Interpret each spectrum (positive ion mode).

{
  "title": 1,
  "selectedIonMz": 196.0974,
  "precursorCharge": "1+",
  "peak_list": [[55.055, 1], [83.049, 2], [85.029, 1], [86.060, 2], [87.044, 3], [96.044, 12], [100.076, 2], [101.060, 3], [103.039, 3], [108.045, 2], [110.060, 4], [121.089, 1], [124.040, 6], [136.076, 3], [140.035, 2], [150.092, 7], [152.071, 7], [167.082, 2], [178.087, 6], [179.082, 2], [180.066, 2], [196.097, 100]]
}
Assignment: The ion is C10H14NO3+. Retention time: 19 s.
Peaks: 196.097 = C10H14NO3+ (precursor); 180.066 = C9H10NO3+ (loss of CH4); 178.087 = C10H12NO2+ (loss of H2O); 152.071 = C8H10NO2+ (loss of C2H4O); 150.092 = C9H12NO+ (loss of CH2O2); 140.035 = C6H6NO3+ (loss of C4H8); 136.076 = C8H10NO+ (loss of C2H4O2); 124.040 = C6H6NO2+ (loss of C4H8O); 121.089 = C8H11N+•; 110.060 = C6H8NO+ (loss of C4H6O2); 108.045 = C6H6NO+ (loss of C4H8O2); 103.039 = C4H7O3+ (loss of C6H7N); 101.060 = C5H9O2+ (loss of C5H5NO); 100.076 = C5H10NO+ (loss of C5H4O2); 96.044 = C5H6NO+; 87.044 = C4H7O2+; 86.060 = C4H8NO+; 85.029 = C4H5O2+; 83.049 = C5H7O+; 55.055 = C4H7+

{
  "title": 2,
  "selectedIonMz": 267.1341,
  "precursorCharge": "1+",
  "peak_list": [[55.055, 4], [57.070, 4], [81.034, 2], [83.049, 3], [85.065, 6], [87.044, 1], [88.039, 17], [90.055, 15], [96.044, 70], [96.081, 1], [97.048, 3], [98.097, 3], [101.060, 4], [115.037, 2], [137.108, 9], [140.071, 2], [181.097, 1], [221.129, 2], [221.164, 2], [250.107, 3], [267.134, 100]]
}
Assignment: Ion C13H19N2O4+, likely [M+H]+ of C13H18N2O4; structure open. Likely class: Carboxylic acids and derivatives. Retention time: 45 s.
Peaks: 267.134 = C13H19N2O4+ (precursor); 137.108 = C8H13N2+; 101.060 = C5H9O2+; 98.097 = C6H12N+; 96.044 = C5H6NO+; 90.055 = C3H8NO2+; 88.039 = C3H6NO2+; 85.065 = C5H9O+; 83.049 = C5H7O+; 57.070 = C4H9+; 55.055 = C4H7+

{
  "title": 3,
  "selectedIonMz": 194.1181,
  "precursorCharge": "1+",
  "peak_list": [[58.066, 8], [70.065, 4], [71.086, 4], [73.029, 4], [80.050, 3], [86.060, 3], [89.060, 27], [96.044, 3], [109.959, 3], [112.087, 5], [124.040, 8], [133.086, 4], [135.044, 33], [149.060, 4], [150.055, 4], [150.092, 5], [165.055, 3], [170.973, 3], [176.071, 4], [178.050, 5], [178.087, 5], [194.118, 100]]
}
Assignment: The ion is C11H16NO2+. Retention time: 62 s.
Peaks: 194.118 = C11H16NO2+ (precursor); 178.087 = C10H12NO2+ (loss of CH4); 150.092 = C9H12NO+ (loss of C2H4O); 150.055 = C8H8NO2+ (loss of C3H8); 149.060 = C9H9O2+ (loss of C2H7N); 135.044 = C8H7O2+ (loss of C3H9N); 124.040 = C6H6NO2+ (loss of C5H10); 96.044 = C5H6NO+ (loss of C6H10O); 86.060 = C4H8NO+; 80.050 = C5H6N+; 73.029 = C3H5O2+; 71.086 = C5H11+; 70.065 = C4H8N+; 58.066 = C3H8N+

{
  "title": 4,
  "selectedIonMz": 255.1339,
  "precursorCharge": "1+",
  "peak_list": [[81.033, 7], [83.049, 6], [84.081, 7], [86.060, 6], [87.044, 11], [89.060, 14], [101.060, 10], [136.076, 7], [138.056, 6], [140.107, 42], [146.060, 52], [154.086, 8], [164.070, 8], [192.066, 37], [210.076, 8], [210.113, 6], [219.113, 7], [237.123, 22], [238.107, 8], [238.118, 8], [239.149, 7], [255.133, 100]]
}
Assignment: The ion is C12H19N2O4+. Retention time: 43 s.
Peaks: 255.133 = C12H19N2O4+ (precursor); 238.107 = C12H16NO4+ (loss of NH3); 237.123 = C12H17N2O3+ (loss of H2O); 219.113 = C12H15N2O2+ (loss of 2 H2O); 210.113 = C11H16NO3+ (loss of CH3NO); 210.076 = C10H12NO4+ (loss of C2H7N); 192.066 = C10H10NO3+ (loss of C2H9NO); 164.070 = C9H10NO2+ (loss of C3H9NO2); 154.086 = C8H12NO2+; 146.060 = C9H8NO+; 140.107 = C8H14NO+; 138.056 = C7H8NO2+; 136.076 = C8H10NO+; 101.060 = C5H9O2+; 89.060 = C4H9O2+; 87.044 = C4H7O2+; 86.060 = C4H8NO+; 84.081 = C5H10N+; 83.049 = C5H7O+; 81.033 = C5H5O+

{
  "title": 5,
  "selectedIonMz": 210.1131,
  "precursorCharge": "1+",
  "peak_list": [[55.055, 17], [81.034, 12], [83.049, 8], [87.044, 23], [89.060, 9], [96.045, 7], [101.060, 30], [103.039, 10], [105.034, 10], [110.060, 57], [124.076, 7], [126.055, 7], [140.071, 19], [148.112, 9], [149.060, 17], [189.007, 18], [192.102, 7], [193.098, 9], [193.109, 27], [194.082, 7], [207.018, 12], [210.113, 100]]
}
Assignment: The ion is C11H16NO3+. Retention time: 38 s.
Peaks: 210.113 = C11H16NO3+ (precursor); 194.082 = C10H12NO3+ (loss of CH4); 192.102 = C11H14NO2+ (loss of H2O); 149.060 = C9H9O2+ (loss of C2H7NO); 148.112 = C10H14N+ (loss of CH2O3); 140.071 = C7H10NO2+ (loss of C4H6O); 126.055 = C6H8NO2+ (loss of C5H8O); 124.076 = C7H10NO+ (loss of C4H6O2); 110.060 = C6H8NO+; 105.034 = C7H5O+; 103.039 = C4H7O3+; 101.060 = C5H9O2+; 96.045 = C5H6NO+; 87.044 = C4H7O2+; 83.049 = C5H7O+; 81.034 = C5H5O+; 55.055 = C4H7+

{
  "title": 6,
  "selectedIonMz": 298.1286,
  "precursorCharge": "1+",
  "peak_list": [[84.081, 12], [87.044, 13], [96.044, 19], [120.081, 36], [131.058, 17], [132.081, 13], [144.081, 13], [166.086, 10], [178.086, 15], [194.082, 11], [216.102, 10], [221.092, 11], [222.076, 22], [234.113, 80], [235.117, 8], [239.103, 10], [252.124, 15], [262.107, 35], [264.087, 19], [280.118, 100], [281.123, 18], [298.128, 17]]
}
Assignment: Ion C14H20NO6+, likely [M+H]+ of C14H19NO6; structure open. Likely class: Carboxylic acids and derivatives. Retention time: 47 s.
Peaks: 298.128 = C14H20NO6+ (precursor); 280.118 = C14H18NO5+ (loss of H2O); 264.087 = C13H14NO5+ (loss of CH6O); 262.107 = C14H16NO4+ (loss of 2 H2O); 252.124 = C13H18NO4+ (loss of CH2O2); 234.113 = C13H16NO3+ (loss of CH2O2 + H2O); 222.076 = C11H12NO4+ (loss of C3H8O2); 216.102 = C13H14NO2+ (loss of CH6O4); 194.082 = C10H12NO3+; 178.086 = C10H12NO2+; 166.086 = C9H12NO2+; 144.081 = C10H10N+; 132.081 = C9H10N+; 120.081 = C8H10N+; 96.044 = C5H6NO+; 87.044 = C4H7O2+; 84.081 = C5H10N+
Structure candidates for C14H19NO6 [M+H]+, most likely first: O=C(O)C(Cc1ccccc1)NCC1(O)OCC(O)C1O (0.24); O=C(O)C(Cc1ccccc1)NCC(=O)C(O)C(O)CO (0.19); none of these (0.57)

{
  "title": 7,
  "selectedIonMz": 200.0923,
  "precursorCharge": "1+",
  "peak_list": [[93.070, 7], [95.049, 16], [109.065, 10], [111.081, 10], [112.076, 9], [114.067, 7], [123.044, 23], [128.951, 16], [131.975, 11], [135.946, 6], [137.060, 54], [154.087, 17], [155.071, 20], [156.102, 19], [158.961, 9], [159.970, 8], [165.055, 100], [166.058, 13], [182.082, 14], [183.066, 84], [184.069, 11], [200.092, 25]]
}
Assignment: The ion is C9H14NO4+. Retention time: 56 s.
Peaks: 200.092 = C9H14NO4+ (precursor); 183.066 = C9H11O4+ (loss of NH3); 182.082 = C9H12NO3+ (loss of H2O); 165.055 = C9H9O3+ (loss of H2O + NH3); 156.102 = C8H14NO2+ (loss of CO2); 155.071 = C8H11O3+ (loss of CH3NO); 154.087 = C8H12NO2+ (loss of CH2O2); 137.060 = C8H9O2+ (loss of CH5NO2); 123.044 = C7H7O2+ (loss of C2H7NO2); 112.076 = C6H10NO+ (loss of C3H4O3); 111.081 = C7H11O+ (loss of C2H3NO3); 109.065 = C7H9O+ (loss of C2H5NO3); 95.049 = C6H7O+; 93.070 = C7H9+

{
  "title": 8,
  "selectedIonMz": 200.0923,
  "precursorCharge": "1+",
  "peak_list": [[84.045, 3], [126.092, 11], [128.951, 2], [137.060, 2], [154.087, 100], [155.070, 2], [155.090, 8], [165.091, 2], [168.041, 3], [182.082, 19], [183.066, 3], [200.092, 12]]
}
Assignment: Tentative composition C9H14NO4+. Retention time: 42 s.
Peaks: 200.092 = C9H14NO4+ (precursor); 182.082 = C9H12NO3+ (loss of H2O); 154.087 = C8H12NO2+ (loss of CH2O2); 126.092 = C7H12NO+ (loss of C2H2O3)

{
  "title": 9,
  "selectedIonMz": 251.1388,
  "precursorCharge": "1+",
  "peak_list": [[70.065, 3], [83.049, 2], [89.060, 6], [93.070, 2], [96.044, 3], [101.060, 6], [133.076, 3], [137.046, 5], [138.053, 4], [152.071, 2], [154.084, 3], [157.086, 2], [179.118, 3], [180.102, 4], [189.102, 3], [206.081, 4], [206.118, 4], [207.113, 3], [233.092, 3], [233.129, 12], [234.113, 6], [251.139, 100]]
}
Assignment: Tentative composition C13H19N2O3+. Retention time: 47 s.
Peaks: 251.139 = C13H19N2O3+ (precursor); 234.113 = C13H16NO3+ (loss of NH3); 233.129 = C13H17N2O2+ (loss of H2O); 207.113 = C11H15N2O2+ (loss of C2H4O); 206.118 = C12H16NO2+ (loss of CH3NO); 206.081 = C11H12NO3+ (loss of C2H7N); 189.102 = C11H13N2O+ (loss of C2H6O2); 180.102 = C10H14NO2+ (loss of C3H5NO); 179.118 = C10H15N2O+ (loss of C3H4O2); 157.086 = C8H13O3+ (loss of C5H6N2); 152.071 = C8H10NO2+ (loss of C5H9NO); 133.076 = C8H9N2+; 101.060 = C5H9O2+; 96.044 = C5H6NO+; 93.070 = C7H9+; 83.049 = C5H7O+; 70.065 = C4H8N+

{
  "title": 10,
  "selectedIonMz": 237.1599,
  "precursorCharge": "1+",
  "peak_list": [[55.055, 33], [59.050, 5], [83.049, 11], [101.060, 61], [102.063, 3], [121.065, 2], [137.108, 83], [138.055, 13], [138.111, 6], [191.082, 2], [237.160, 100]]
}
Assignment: The ion is C13H21N2O2+. Retention time: 57 s.
Peaks: 237.160 = C13H21N2O2+ (precursor); 138.055 = C7H8NO2+ (loss of C6H13N); 137.108 = C8H13N2+; 101.060 = C5H9O2+; 83.049 = C5H7O+; 59.050 = C3H7O+; 55.055 = C4H7+

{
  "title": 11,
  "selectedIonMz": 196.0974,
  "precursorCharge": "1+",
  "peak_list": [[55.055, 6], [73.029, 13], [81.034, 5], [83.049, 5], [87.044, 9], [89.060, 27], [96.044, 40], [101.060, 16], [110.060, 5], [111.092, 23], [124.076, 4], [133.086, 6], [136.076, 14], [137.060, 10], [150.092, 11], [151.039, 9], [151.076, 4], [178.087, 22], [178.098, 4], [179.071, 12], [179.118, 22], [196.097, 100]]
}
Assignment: The ion is C10H14NO3+. Retention time: 40 s.
Peaks: 196.097 = C10H14NO3+ (precursor); 179.071 = C10H11O3+ (loss of NH3); 178.087 = C10H12NO2+ (loss of H2O); 151.076 = C9H11O2+ (loss of CH3NO); 151.039 = C8H7O3+ (loss of C2H7N); 150.092 = C9H12NO+ (loss of CH2O2); 137.060 = C8H9O2+ (loss of C2H5NO); 136.076 = C8H10NO+ (loss of C2H4O2); 124.076 = C7H10NO+ (loss of C3H4O2); 110.060 = C6H8NO+ (loss of C4H6O2); 101.060 = C5H9O2+ (loss of C5H5NO); 96.044 = C5H6NO+; 89.060 = C4H9O2+; 87.044 = C4H7O2+; 83.049 = C5H7O+; 81.034 = C5H5O+; 73.029 = C3H5O2+; 55.055 = C4H7+

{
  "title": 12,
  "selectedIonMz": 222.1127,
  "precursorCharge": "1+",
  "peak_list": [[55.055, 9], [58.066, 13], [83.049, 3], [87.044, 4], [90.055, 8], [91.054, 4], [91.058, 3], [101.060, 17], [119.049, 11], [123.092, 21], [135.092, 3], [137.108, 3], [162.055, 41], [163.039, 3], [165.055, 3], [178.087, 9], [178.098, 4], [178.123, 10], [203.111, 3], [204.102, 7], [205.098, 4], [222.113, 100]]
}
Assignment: The ion is C12H16NO3+. Retention time: 36 s.
Peaks: 222.113 = C12H16NO3+ (precursor); 204.102 = C12H14NO2+ (loss of H2O); 178.123 = C11H16NO+ (loss of CO2); 178.087 = C10H12NO2+ (loss of C2H4O); 165.055 = C9H9O3+ (loss of C3H7N); 163.039 = C9H7O3+ (loss of C3H9N); 162.055 = C9H8NO2+ (loss of C3H8O); 119.049 = C8H7O+; 101.060 = C5H9O2+; 91.054 = C7H7+; 90.055 = C3H8NO2+; 87.044 = C4H7O2+; 83.049 = C5H7O+; 58.066 = C3H8N+; 55.055 = C4H7+

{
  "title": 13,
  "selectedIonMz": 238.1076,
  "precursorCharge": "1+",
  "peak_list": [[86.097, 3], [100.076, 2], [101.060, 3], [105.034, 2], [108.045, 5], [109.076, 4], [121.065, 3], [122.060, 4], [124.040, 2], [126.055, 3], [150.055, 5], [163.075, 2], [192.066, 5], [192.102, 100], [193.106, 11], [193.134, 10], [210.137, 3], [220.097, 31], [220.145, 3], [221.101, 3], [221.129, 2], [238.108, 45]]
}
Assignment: Ion C12H16NO4+, likely [M+H]+ of C12H15NO4; structure open. Likely class: Carboxylic acids and derivatives. Retention time: 46 s.
Peaks: 238.108 = C12H16NO4+ (precursor); 220.097 = C12H14NO3+ (loss of H2O); 192.102 = C11H14NO2+ (loss of CH2O2); 192.066 = C10H10NO3+ (loss of C2H6O); 150.055 = C8H8NO2+ (loss of C4H8O2); 122.060 = C7H8NO+; 108.045 = C6H6NO+

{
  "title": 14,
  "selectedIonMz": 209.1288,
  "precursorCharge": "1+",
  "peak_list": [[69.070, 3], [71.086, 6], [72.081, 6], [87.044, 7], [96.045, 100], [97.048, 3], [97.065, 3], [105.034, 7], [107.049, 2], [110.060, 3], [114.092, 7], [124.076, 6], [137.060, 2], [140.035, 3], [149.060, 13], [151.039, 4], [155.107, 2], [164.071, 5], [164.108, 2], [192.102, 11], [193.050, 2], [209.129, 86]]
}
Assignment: The ion is C11H17N2O2+. Retention time: 64 s.
Peaks: 209.129 = C11H17N2O2+ (precursor); 192.102 = C11H14NO2+ (loss of NH3); 164.071 = C9H10NO2+ (loss of C2H7N); 149.060 = C9H9O2+ (loss of C2H8N2); 124.076 = C7H10NO+ (loss of C4H7NO); 114.092 = C6H12NO+ (loss of C5H5NO); 105.034 = C7H5O+; 96.045 = C5H6NO+; 87.044 = C4H7O2+; 72.081 = C4H10N+; 71.086 = C5H11+

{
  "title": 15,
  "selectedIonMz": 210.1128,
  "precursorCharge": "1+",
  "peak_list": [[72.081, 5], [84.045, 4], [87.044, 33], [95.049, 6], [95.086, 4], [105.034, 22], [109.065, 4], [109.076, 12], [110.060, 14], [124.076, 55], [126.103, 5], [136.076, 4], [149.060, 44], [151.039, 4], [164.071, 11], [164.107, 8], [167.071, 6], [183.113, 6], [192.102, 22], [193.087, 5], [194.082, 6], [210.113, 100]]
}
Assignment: Ion C11H16NO3+, likely [M+H]+ of C11H15NO3; structure open. Retention time: 58 s.
Peaks: 210.113 = C11H16NO3+ (precursor); 194.082 = C10H12NO3+ (loss of CH4); 193.087 = C11H13O3+ (loss of NH3); 192.102 = C11H14NO2+ (loss of H2O); 167.071 = C9H11O3+ (loss of C2H5N); 164.107 = C10H14NO+ (loss of CH2O2); 164.071 = C9H10NO2+ (loss of C2H6O); 151.039 = C8H7O3+ (loss of C3H9N); 149.060 = C9H9O2+ (loss of C2H7NO); 136.076 = C8H10NO+ (loss of C3H6O2); 124.076 = C7H10NO+ (loss of C4H6O2); 110.060 = C6H8NO+; 109.065 = C7H9O+; 105.034 = C7H5O+; 95.086 = C7H11+; 95.049 = C6H7O+; 87.044 = C4H7O2+; 84.045 = C4H6NO+; 72.081 = C4H10N+
Structure candidates for C11H15NO3 [M+H]+, most likely first: p-Lactophenetide, CCOc1ccc(NC(=O)C(C)O)cc1 (0.16); 4-(4-methoxyanilino)butanoic acid, COc1ccc(NCCCC(=O)O)cc1 (0.09); 2-(2,6-dimethyl-4-oxo-1-pyridinyl)butanoic acid, CCC(C(=O)O)n1c(C)cc(=O)cc1C (0.03); none of these (0.72)

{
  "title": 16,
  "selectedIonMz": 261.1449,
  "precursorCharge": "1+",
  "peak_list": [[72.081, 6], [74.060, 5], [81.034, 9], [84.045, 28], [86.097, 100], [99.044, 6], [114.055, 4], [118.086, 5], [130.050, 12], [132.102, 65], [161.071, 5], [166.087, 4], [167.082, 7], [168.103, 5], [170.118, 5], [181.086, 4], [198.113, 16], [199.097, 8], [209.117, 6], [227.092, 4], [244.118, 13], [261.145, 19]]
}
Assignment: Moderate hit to gamma-Glutamylleucine, CC(C)CC(N=C(O)CCC(N)C(=O)O)C(=O)O; C11H20N2O5 as [M+H]+. The formula is firmer than the structure. Belongs to Organic acids and derivatives > Carboxylic acids and derivatives. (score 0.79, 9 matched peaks). Retention time: 64 s.
Peaks: 261.145 = C11H21N2O5+ (precursor); 244.118 = C11H18NO5+ (loss of NH3); 198.113 = C10H16NO3+ (loss of CH5NO2); 170.118 = C9H16NO2+ (loss of C2H5NO3); 132.102 = C6H14NO2+; 130.050 = C5H8NO3+; 86.097 = C5H12N+; 84.045 = C4H6NO+

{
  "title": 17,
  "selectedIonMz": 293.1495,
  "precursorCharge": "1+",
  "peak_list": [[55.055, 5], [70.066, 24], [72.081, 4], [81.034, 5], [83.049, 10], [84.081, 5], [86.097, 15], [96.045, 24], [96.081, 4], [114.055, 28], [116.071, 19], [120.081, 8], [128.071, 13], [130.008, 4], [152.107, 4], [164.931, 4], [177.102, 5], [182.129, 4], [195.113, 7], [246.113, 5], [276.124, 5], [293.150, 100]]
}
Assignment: Tentative composition C15H21N2O4+. Retention time: 72 s.
Peaks: 293.150 = C15H21N2O4+ (precursor); 276.124 = C15H18NO4+ (loss of NH3); 246.113 = C14H16NO3+ (loss of CH5NO); 195.113 = C10H15N2O2+ (loss of C5H6O2); 177.102 = C10H13N2O+; 152.107 = C9H14NO+; 128.071 = C6H10NO2+; 120.081 = C8H10N+; 116.071 = C5H10NO2+; 114.055 = C5H8NO2+; 96.081 = C6H10N+; 96.045 = C5H6NO+; 86.097 = C5H12N+; 84.081 = C5H10N+; 83.049 = C5H7O+; 81.034 = C5H5O+; 72.081 = C4H10N+; 70.066 = C4H8N+; 55.055 = C4H7+

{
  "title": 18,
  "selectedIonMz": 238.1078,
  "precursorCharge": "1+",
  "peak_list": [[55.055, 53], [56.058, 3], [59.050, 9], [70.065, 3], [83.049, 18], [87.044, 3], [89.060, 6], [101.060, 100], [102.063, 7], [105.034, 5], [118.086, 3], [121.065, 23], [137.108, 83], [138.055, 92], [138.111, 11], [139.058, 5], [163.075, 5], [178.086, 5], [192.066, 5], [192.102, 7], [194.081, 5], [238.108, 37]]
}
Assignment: The ion is C12H16NO4+. Retention time: 56 s.
Peaks: 238.108 = C12H16NO4+ (precursor); 194.081 = C10H12NO3+ (loss of C2H4O); 192.102 = C11H14NO2+ (loss of CH2O2); 192.066 = C10H10NO3+ (loss of C2H6O); 178.086 = C10H12NO2+ (loss of C2H4O2); 163.075 = C10H11O2+ (loss of C2H5NO2); 138.055 = C7H8NO2+; 121.065 = C8H9O+; 105.034 = C7H5O+; 101.060 = C5H9O2+; 89.060 = C4H9O2+; 83.049 = C5H7O+; 59.050 = C3H7O+; 55.055 = C4H7+

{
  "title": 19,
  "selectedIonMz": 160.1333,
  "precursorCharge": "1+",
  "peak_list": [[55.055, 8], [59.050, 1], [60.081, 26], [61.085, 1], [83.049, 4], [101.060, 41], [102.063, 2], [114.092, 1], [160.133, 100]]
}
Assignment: The ion is C8H18NO2+. Retention time: 17 s.
Peaks: 160.133 = C8H18NO2+ (precursor); 101.060 = C5H9O2+ (loss of C3H9N); 83.049 = C5H7O+ (loss of C3H11NO); 60.081 = C3H10N+; 55.055 = C4H7+

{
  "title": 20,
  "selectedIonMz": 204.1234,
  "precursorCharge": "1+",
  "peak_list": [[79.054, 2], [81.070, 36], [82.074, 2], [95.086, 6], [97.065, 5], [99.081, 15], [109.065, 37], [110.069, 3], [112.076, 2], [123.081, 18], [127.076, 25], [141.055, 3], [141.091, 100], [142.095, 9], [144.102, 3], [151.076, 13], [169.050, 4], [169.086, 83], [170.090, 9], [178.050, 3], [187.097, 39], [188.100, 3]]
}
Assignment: Ion C9H18NO4+, likely [M+NH4]+ of C9H14O4; structure open. Retention time: 54 s.
Peaks: 187.097 = C9H15O4+ (loss of NH3); 169.086 = C9H13O3+ (loss of H2O + NH3); 151.076 = C9H11O2+ (loss of 2 H2O + NH3); 141.091 = C8H13O2+ (loss of CH5NO2); 127.076 = C7H11O2+ (loss of C2H7NO2); 123.081 = C8H11O+ (loss of CH7NO3); 109.065 = C7H9O+ (loss of C2H9NO3); 99.081 = C6H11O+; 97.065 = C6H9O+; 95.086 = C7H11+; 81.070 = C6H9+

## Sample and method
Sample origin: Homo sapiens
Acquired on: Q Exactive
Study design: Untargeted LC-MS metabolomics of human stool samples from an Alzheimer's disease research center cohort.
Material: stool
Title: U19 Stanford ADRC Samples
Accession: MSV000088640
